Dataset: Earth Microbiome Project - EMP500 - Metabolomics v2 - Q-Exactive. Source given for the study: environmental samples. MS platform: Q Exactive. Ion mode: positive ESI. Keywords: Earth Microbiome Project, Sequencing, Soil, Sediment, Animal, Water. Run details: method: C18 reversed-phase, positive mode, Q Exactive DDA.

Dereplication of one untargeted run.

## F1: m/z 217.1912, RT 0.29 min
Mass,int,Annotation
60.0812,0.034,
70.0654,0.010,
72.0811,0.010,
80.9480,0.039,
84.0809,0.051,C5H10N+
84.9598,0.250,
98.0964,0.430,C6H12N+
102.9702,0.049,
111.0893,0.019,
116.0706,0.020,
120.9808,0.019,
129.1022,0.041,C6H13N2O+
130.0863,0.023,
147.1128,0.015,
158.1176,1.000,C8H16NO2+
188.9557,0.029,
206.9663,0.030,
217.1910,0.039,C11H25N2O2+ precursor
Call: Composition C11H25N2O2+; not identified further. Estimated probability 0.98.

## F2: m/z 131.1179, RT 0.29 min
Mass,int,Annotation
55.0548,0.014,C4H7+
60.0449,0.027,C2H6NO+
72.0447,0.147,C3H6NO+
72.0811,0.538,C4H10N+ (*CCCCN)
84.0809,0.048,C5H10N+
85.0842,0.213,
86.0965,0.110,C5H12N+
90.0549,0.022,
114.0914,1.000,C6H12NO+
114.1276,0.033,
131.1178,0.107,C6H15N2O+ precursor
Call: [M+H]+ of N-acetylputrescine (C6H14N2O); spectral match. CC(=O)NCCCCN Stereochemistry is not determined. Class: Carboximidic acids and derivatives.

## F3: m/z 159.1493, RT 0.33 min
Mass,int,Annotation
57.0339,0.041,C3H5O+
60.0812,0.010,
69.0702,0.037,
70.0654,0.130,C4H8N+
71.0494,0.044,C4H7O+
72.0811,0.308,C4H10N+
74.0603,0.028,
84.9598,0.012,
86.0601,0.121,C4H8NO+
86.0965,0.934,C5H12N+
88.0757,0.017,
100.0757,0.081,C5H10NO+
101.0597,0.018,
103.1230,0.039,
113.0709,0.088,
114.0549,0.020,
115.0865,0.012,
131.0847,0.014,
142.1227,1.000,C8H16NO+
149.0953,0.014,
159.1492,0.440,C8H19N2O+ precursor
Call: Likely formula C8H18N2O ([M+H]+, ion C8H19N2O+). Likely class: Carboximidic acids and derivatives. Estimated probability 0.96.
Candidates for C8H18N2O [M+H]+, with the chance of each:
  12% CCC=C(O)NCCCCN (in silico)
  88% none of these

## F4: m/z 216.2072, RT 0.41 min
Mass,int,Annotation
56.9653,0.039,
58.0656,0.100,C3H8N+
70.0655,0.033,C4H8N+
72.0811,0.318,C4H10N+
84.0809,0.136,C5H10N+
84.9598,0.232,
86.0965,0.111,C5H12N+
100.0757,0.228,C5H10NO+
102.9703,0.057,
110.0713,0.028,
112.1121,0.128,C7H14N+
114.0373,0.024,
116.0709,0.033,
120.9810,0.030,
128.0405,0.040,
128.1070,0.260,C7H14NO+
129.0482,0.030,
129.1022,0.100,C6H13N2O+
130.0861,0.036,
141.0481,0.101,
142.1227,0.749,C8H16NO+
145.0760,0.030,
145.1337,0.038,C7H17N2O+
147.1129,0.023,
158.1176,0.024,
159.1492,0.054,C8H19N2O+
185.0380,0.051,
188.0591,0.036,
189.0436,0.048,
198.1962,0.028,
199.1246,0.031,
199.1804,0.490,C11H23N2O+
206.0700,0.043,
207.0535,0.022,
211.0138,0.057,
216.2071,1.000,C11H26N3O+ precursor
Call: Likely formula C11H25N3O ([M+H]+, ion C11H26N3O+). Likely class: Carboximidic acids and derivatives. Estimated probability 0.95.
Candidates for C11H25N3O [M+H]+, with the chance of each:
  8% CC(C)C(=O)NCCCCNCCCN (in silico)
  4% CCCC(=O)NCCCCNCCCN (in silico)
  88% none of these

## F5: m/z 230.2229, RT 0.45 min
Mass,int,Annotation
58.0656,0.041,C3H8N+
70.0654,0.015,
72.0447,0.027,
72.0811,0.277,C4H10N+
84.0810,0.043,C5H10N+
85.0650,0.010,
86.0965,0.013,
89.1074,0.028,
100.0757,1.000,C5H10NO+
112.1122,0.073,C7H14N+
114.0914,0.172,C6H12NO+
129.1019,0.019,
129.1385,0.013,
131.1177,0.016,
142.0861,0.010,
142.1227,0.195,C8H16NO+
156.0508,0.027,
156.1384,0.145,C9H18NO+
159.1492,0.024,
166.0349,0.021,
171.1486,0.012,
173.1644,0.019,
174.0612,0.019,
184.0454,0.078,
202.0558,0.025,
212.1756,0.014,
213.1617,0.049,
213.1961,0.225,C12H25N2O+
230.2230,0.414,C12H28N3O+ precursor
Call: Likely formula C12H27N3O ([M+H]+, ion C12H28N3O+). Likely class: Carboximidic acids and derivatives. Estimated probability 0.95.
Candidates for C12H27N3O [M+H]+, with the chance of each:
  11% CCCCC(=O)NCCCNCCCCN (in silico)
  5% CC(C)CC(=O)NCCCNCCCCN (in silico)
  84% none of these

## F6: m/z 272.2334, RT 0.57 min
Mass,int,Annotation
60.0562,0.012,
70.0654,0.076,C4H8N+
71.0494,0.005,
72.0446,0.013,
72.0810,0.155,C4H10N+
84.0808,0.027,C5H10N+
86.0600,0.011,
86.0965,0.044,C5H12N+
88.0391,0.007,
100.0758,0.034,C5H10NO+
110.0601,0.011,
112.0871,0.006,
113.1065,0.006,
114.0913,0.245,C6H12NO+
116.0707,0.030,C5H10NO2+
126.1276,0.035,C8H16N+
128.1069,0.097,C7H14NO+
129.1016,0.012,
131.1177,0.019,C6H15N2O+
134.0599,0.020,C8H8NO+
140.0820,0.009,
142.1226,0.329,C8H16NO+
143.1172,0.006,
152.0711,0.007,
158.0922,0.009,
159.1490,0.012,
173.0911,0.011,
175.1187,0.030,
185.1647,0.086,C10H21N2O+
190.2422,0.005,
199.1802,0.021,C11H23N2O+
202.1911,0.006,
213.1960,0.035,C12H25N2O+
215.1390,0.012,
255.1465,0.009,
272.2332,1.000,C14H30N3O2+ precursor
Call: Likely formula C14H29N3O2 ([M+H]+, ion C14H30N3O2+). Likely class: Carboximidic acids and derivatives. Estimated probability 0.91.
Candidates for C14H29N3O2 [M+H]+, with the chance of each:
  17% CCCC(=O)NCCCCNCCCCNC(C)=O (in silico)
  83% none of these

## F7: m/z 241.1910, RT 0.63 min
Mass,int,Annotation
60.0814,0.025,
70.0653,0.050,C4H8N+
72.0811,0.062,C4H10N+
84.0810,0.094,C5H10N+
84.9598,0.027,
86.0966,0.035,C5H12N+
110.0713,0.062,
111.0744,0.036,
112.0862,0.036,
114.0549,0.043,C5H8NO2+
122.0964,0.031,
126.0549,0.522,C6H8NO2+
129.1021,0.039,C6H13N2O+
150.0913,0.047,
156.9693,0.029,
182.1175,0.814,C10H16NO2+
241.1912,1.000,C13H25N2O2+ precursor
Call: Composition C13H25N2O2+; not identified further. Estimated probability 0.95.

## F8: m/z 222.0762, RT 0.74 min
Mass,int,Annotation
58.0658,0.024,
61.0289,0.041,C2H5O2+
70.0655,0.040,
72.0811,0.050,
84.0811,0.021,
85.0284,0.027,
106.0652,0.027,
120.0443,0.345,C7H6NO+
121.0652,0.042,C8H9O+
122.0599,0.049,C7H8NO+
132.0443,0.057,C8H6NO+
134.0600,0.182,C8H8NO+
136.0392,0.026,
142.0654,0.029,
146.0598,0.039,
148.0394,1.000,C8H6NO2+
148.0759,0.059,C9H10NO+
149.0476,0.032,
150.0551,0.113,C8H8NO2+
158.0596,0.089,C10H8NO+
160.0393,0.092,C9H6NO2+
162.0550,0.737,C9H8NO2+
166.0495,0.040,C8H8NO3+
174.0557,0.047,C10H8NO2+
176.0706,0.483,C10H10NO2+
178.0497,0.033,
186.0548,0.095,C11H8NO2+
194.0449,0.097,C9H8NO4+
204.0655,0.158,C11H10NO3+
222.0763,0.545,C11H12NO4+ precursor
Call: Likely formula C11H11NO4 ([M+H]+, ion C11H12NO4+). Estimated probability 0.82.

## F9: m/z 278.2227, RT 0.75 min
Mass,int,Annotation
63.9549,0.051,
70.0656,0.070,C4H8N+
72.0811,0.600,C4H10N+
76.9385,0.050,
84.0808,0.108,C5H10N+
86.0965,0.082,C5H12N+
105.0702,0.121,C8H9+
110.0710,0.083,C5H8N3+
116.0706,0.151,
136.0759,0.200,C8H10NO+
190.1225,1.000,C12H16NO+
207.1493,0.175,C12H19N2O+
261.1953,0.314,C16H25N2O+
278.2227,0.384,C16H28N3O+ precursor
Call: Likely formula C16H27N3O ([M+H]+, ion C16H28N3O+). Estimated probability 0.93.
Candidates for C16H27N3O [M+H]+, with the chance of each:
  14% NCCCCNCCCNC(=O)CCc1ccccc1 (in silico)
  5% CCc1ccc(C(=O)NCCCNCCCCN)cc1 (in silico)
  3% NCCCNCCCCNC(=O)CCc1ccccc1 (in silico)
  78% none of these

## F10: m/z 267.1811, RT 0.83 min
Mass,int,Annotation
59.9732,0.022,
64.9955,0.021,
84.0811,0.032,
86.0965,0.111,C5H12N+
95.0603,0.228,C5H7N2+
112.0869,1.000,C5H10N3+
120.0812,0.029,
122.0711,0.035,
128.1069,0.156,C7H14NO+
136.0758,0.064,C8H10NO+
138.0677,0.024,
161.1222,0.024,
225.1692,0.034,
249.1709,0.110,C13H21N4O+
267.1830,0.248,C13H23N4O2+ precursor
Call: Likely formula C13H22N4O2 ([M+H]+, ion C13H23N4O2+). Likely class: Carboxylic acids and derivatives. Estimated probability 0.99.
Candidates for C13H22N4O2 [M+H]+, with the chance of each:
  12% CCC(C)C(NC(C)=O)C(=O)NCCc1cnc[nH]1 (in silico)
  4% CC(=O)NC(CC(C)C)C(=O)NCCc1c[nH]cn1 (in silico)
  84% none of these

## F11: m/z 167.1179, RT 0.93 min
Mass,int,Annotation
72.0811,1.000,C4H10N+
80.0495,0.082,C5H6N+
84.9598,0.150,
91.0543,0.063,C7H7+
96.0446,0.045,C5H6NO+
98.0601,0.134,C5H8NO+
104.9680,0.042,
108.0443,0.226,C6H6NO+
110.0351,0.191,
116.9662,0.050,
119.0495,0.056,
120.0568,0.046,
120.0810,0.107,C8H10N+
121.0650,0.104,C8H9O+
121.0844,0.324,
122.0964,0.917,C8H12N+
128.0457,0.044,
139.1228,0.176,C8H15N2+
139.1329,0.047,
145.9514,0.044,
149.0236,0.054,
150.0915,0.326,C9H12NO+
152.0291,0.108,
167.1181,0.399,C9H15N2O+ precursor
Call: Composition C9H15N2O+; not identified further. Estimated probability 0.98.
Candidates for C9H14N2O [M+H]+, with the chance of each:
  12% NCCCCn1cccc1C=O (in silico)
  4% NCCCCc1ccc(C=O)[nH]1 (in silico)
  84% none of these

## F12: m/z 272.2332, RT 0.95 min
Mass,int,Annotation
64.9980,0.038,
70.0654,0.212,C4H8N+
72.0811,0.079,C4H10N+
74.0498,0.035,
84.0808,0.092,C5H10N+
86.0966,0.081,C5H12N+
114.0915,0.769,C6H12NO+
128.1069,0.671,C7H14NO+
129.1018,0.060,C6H13N2O+
142.1227,0.121,C8H16NO+
175.1189,0.119,
182.7841,0.051,
192.8625,0.042,
212.0709,0.107,
213.1223,0.048,
213.1391,0.330,
228.0907,0.053,
243.1121,0.086,
254.1290,0.352,
255.2063,0.047,C14H27N2O2+
272.2333,1.000,C14H30N3O2+ precursor
Call: Composition C14H30N3O2+; not identified further. Estimated probability 0.98.
